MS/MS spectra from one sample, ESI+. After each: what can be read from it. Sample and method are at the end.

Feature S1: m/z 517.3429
DOMINANT: [307.111 [C16H20O4P+] 363.174 [C20H28O4P+ (C11H22 lost)]]
INTERMEDIATE: [251.044 253.039 308.111 309.112 364.179 419.228]
MINOR: [111.040 136.048 252.028 307.265 420.241 515.356]
Identity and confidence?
C31H50O4P+; most likely C31H49O4P as [M+H]+. No structure assigned. Estimated probability 0.93. tR 8.9 min.
Chance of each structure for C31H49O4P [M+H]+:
  CC(C)OP(=O)(Oc1ccc(C(C)(C)C)cc1C(C)(C)C)Oc1ccc(C(C)(C)C)cc1C(C)(C)C (in silico), p=14%
  CCCOP(=O)(Oc1ccc(C(C)(C)C)cc1C(C)(C)C)Oc1ccc(C(C)(C)C)cc1C(C)(C)C (in silico), p=6%
  other, p=80%

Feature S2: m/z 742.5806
DOMINANT: [276.269 [C19H34N+]]
INTERMEDIATE: [135.118 [C10H15+] 247.245 259.242 [C19H31+] 262.251 [C18H32N+] 277.275 286.275 [C17H36NO2+] 294.280 [C19H36NO+] 295.284 382.332 [C23H44NO3+] 544.514 545.509 [C40H65+ (C2H15NO9 lost)] 562.520 [C36H68NO3+ (C6H12O6 lost)] 724.579]
Best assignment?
[M+H]+ of HexCer 36:2;O3, C42H79NO9. Estimated probability 0.93. tR 9.1 min.

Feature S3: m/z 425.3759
DOMINANT: [95.085 [C7H11+] 109.102 [C8H13+] 119.086 [C9H11+] 121.100 123.114 135.115 147.118 [C11H15+] 159.117 [C12H15+] 161.131 [C12H17+] 163.147 [C12H19+] 189.162 203.178 [C15H23+] 205.196 [C15H25+] 271.240 [C20H31+ (C10H18O lost)]]
Best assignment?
The ion is C30H49O+. Estimated probability 0.98. tR 9.1 min.

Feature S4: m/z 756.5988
DOMINANT: [276.267 [C19H34N+]]
INTERMEDIATE: [259.238 264.267 [C18H34N+] 277.270 294.277 300.288 [C18H38NO2+] 338.303 366.341 396.348 [C24H46NO3+] 558.524 [C37H68NO2+ (C6H14O7 lost)] 560.545 [C37H70NO2+ (C6H12O7 lost)] 576.531 [C37H70NO3+ (C6H12O6 lost)] 738.586 [C43H80NO8+ (H2O lost)]]
MINOR: [559.525]
What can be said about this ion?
C43H82NO9+; most likely C43H81NO9 as [M+H]+. No structure assigned. Estimated probability 0.98. tR 9.3 min.

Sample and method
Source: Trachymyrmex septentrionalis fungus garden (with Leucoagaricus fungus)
MS platform: maXis
Material: fungus garden
Method: UPLC C18 reversed phase, maXis Q-TOF, ESI positive
Health: healthy
Setting: Florida (colony collection site)
Latitude and longitude as deposited: 30.34 N, 84.25 W
Extract: dichloromethane-methanol 2:1
Project: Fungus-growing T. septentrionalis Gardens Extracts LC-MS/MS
